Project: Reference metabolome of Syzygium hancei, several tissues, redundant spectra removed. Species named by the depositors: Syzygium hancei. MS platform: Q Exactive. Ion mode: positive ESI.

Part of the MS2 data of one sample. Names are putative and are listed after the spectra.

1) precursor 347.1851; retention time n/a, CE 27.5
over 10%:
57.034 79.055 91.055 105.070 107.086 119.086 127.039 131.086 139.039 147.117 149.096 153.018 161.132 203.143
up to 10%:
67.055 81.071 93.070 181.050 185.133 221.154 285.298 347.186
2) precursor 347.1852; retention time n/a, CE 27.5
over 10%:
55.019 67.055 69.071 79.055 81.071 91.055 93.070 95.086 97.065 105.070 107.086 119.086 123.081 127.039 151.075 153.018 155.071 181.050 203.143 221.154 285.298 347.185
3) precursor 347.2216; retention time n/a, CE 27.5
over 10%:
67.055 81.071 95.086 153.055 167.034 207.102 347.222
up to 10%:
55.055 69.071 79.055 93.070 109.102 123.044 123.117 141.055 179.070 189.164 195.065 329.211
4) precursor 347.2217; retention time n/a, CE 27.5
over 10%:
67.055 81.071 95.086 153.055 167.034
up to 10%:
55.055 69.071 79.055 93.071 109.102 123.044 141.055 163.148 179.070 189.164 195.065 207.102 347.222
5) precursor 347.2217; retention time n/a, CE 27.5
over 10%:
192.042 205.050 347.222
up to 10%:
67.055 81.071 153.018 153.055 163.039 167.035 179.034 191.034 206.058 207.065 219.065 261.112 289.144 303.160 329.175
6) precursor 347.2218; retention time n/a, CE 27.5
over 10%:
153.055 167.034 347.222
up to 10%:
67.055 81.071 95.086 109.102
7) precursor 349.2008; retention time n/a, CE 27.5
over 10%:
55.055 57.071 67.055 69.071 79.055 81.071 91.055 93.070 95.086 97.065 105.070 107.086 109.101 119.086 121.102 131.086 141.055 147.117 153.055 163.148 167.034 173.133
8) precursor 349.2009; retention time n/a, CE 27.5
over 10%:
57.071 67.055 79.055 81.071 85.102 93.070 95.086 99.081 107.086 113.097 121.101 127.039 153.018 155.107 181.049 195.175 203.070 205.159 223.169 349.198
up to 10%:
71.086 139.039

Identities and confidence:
1 (347.1851): The ion is C20H27O5+.
Assigned peaks: 57.034 = C3H5O+; 67.055 = C5H7+; 79.055 = C6H7+; 81.071 = C6H9+; 91.055 = C7H7+; 93.070 = C7H9+; 105.070 = C8H9+; 107.086 = C8H11+; 119.086 = C9H11+; 127.039 = C6H7O3+; 131.086 = C10H11+; 139.039 = C7H7O3+; 147.117 = C11H15+; 149.096 = C10H13O+; 153.018 = C7H5O4+; 161.132 = C12H17+; 181.050 = C9H9O4+; 185.133 = C14H17+; 203.143 = C14H19O+; 221.154 = C14H21O2+; 347.186 = precursor
2 (347.1852): Formula only (level 4): ion C20H27O5+; adduct uncertain.
Assigned peaks: 55.019 = C3H3O+; 67.055 = C5H7+; 69.071 = C5H9+; 79.055 = C6H7+; 81.071 = C6H9+; 91.055 = C7H7+; 93.070 = C7H9+; 95.086 = C7H11+; 97.065 = C6H9O+; 105.070 = C8H9+; 107.086 = C8H11+; 119.086 = C9H11+; 123.081 = C8H11O+; 127.039 = C6H7O3+; 151.075 = C9H11O2+; 153.018 = C7H5O4+; 155.071 = C8H11O3+; 181.050 = C9H9O4+; 203.143 = C14H19O+; 221.154 = C14H21O2+; 347.185 = precursor
3 (347.2216): The ion is C21H31O4+. Confidence 1.00.
Assigned peaks: 55.055 = C4H7+; 67.055 = C5H7+; 69.071 = C5H9+; 79.055 = C6H7+; 81.071 = C6H9+; 93.070 = C7H9+; 95.086 = C7H11+; 109.102 = C8H13+; 123.044 = C7H7O2+; 123.117 = C9H15+; 141.055 = C7H9O3+; 153.055 = C8H9O3+; 167.034 = C8H7O4+; 179.070 = C10H11O3+; 189.164 = C14H21+; 195.065 = C10H11O4+; 207.102 = C12H15O3+; 329.211 = C21H29O3+ loss of H2O; 347.222 = precursor
4 (347.2217): The ion is C21H31O4+. Confidence 1.00.
Assigned peaks: 55.055 = C4H7+; 67.055 = C5H7+; 69.071 = C5H9+; 79.055 = C6H7+; 81.071 = C6H9+; 93.071 = C7H9+; 95.086 = C7H11+; 109.102 = C8H13+; 123.044 = C7H7O2+; 141.055 = C7H9O3+; 153.055 = C8H9O3+; 163.148 = C12H19+; 167.034 = C8H7O4+; 179.070 = C10H11O3+; 189.164 = C14H21+; 195.065 = C10H11O4+; 207.102 = C12H15O3+; 347.222 = precursor
5 (347.2217): C21H31O4+; most likely C21H30O4 as [M+H]+. No structure assigned. Class: Benzopyrans.
Possible structures for C21H30O4 [M+H]+ (probability): CCCCCCCCCCCc1cc(=O)c2c(OC)cc(O)cc2o1 (in silico), p=13%; CCCCCCCCCCCCc1cc(=O)c2c(O)cc(O)cc2o1 (in silico), p=3%; none of these, p=84%
Assigned peaks: 67.055 = C5H7+; 81.071 = C6H9+; 153.018 = C7H5O4+; 153.055 = C8H9O3+; 163.039 = C9H7O3+; 167.035 = C8H7O4+; 179.034 = C9H7O4+; 191.034 = C10H7O4+; 192.042 = C10H8O4+•; 205.050 = C11H9O4+; 206.058 = C11H10O4+•; 207.065 = C11H11O4+; 219.065 = C12H11O4+; 261.112 = C15H17O4+ loss of C6H14; 289.144 = C17H21O4+ loss of C4H10; 303.160 = C18H23O4+ loss of C3H8; 347.222 = precursor
6 (347.2218): The ion is C21H31O4+. Confidence 1.00.
Assigned peaks: 67.055 = C5H7+; 81.071 = C6H9+; 95.086 = C7H11+; 109.102 = C8H13+; 153.055 = C8H9O3+; 167.034 = C8H7O4+; 347.222 = precursor
7 (349.2008): The ion is C20H29O5+. Confidence 0.99.
Assigned peaks: 55.055 = C4H7+; 57.071 = C4H9+; 67.055 = C5H7+; 69.071 = C5H9+; 79.055 = C6H7+; 81.071 = C6H9+; 91.055 = C7H7+; 93.070 = C7H9+; 95.086 = C7H11+; 97.065 = C6H9O+; 105.070 = C8H9+; 107.086 = C8H11+; 109.101 = C8H13+; 119.086 = C9H11+; 121.102 = C9H13+; 131.086 = C10H11+; 141.055 = C7H9O3+; 147.117 = C11H15+; 153.055 = C8H9O3+; 163.148 = C12H19+; 167.034 = C8H7O4+; 173.133 = C13H17+
8 (349.2009): The ion is C20H29O5+.
Assigned peaks: 57.071 = C4H9+; 67.055 = C5H7+; 71.086 = C5H11+; 79.055 = C6H7+; 81.071 = C6H9+; 85.102 = C6H13+; 93.070 = C7H9+; 95.086 = C7H11+; 99.081 = C6H11O+; 107.086 = C8H11+; 113.097 = C7H13O+; 121.101 = C9H13+; 127.039 = C6H7O3+; 139.039 = C7H7O3+; 153.018 = C7H5O4+; 155.107 = C9H15O2+; 181.049 = C9H9O4+; 195.175 = C13H23O+; 203.070 = C12H11O3+; 205.159 = C14H21O+; 223.169 = C14H23O2+; 349.198 = precursor
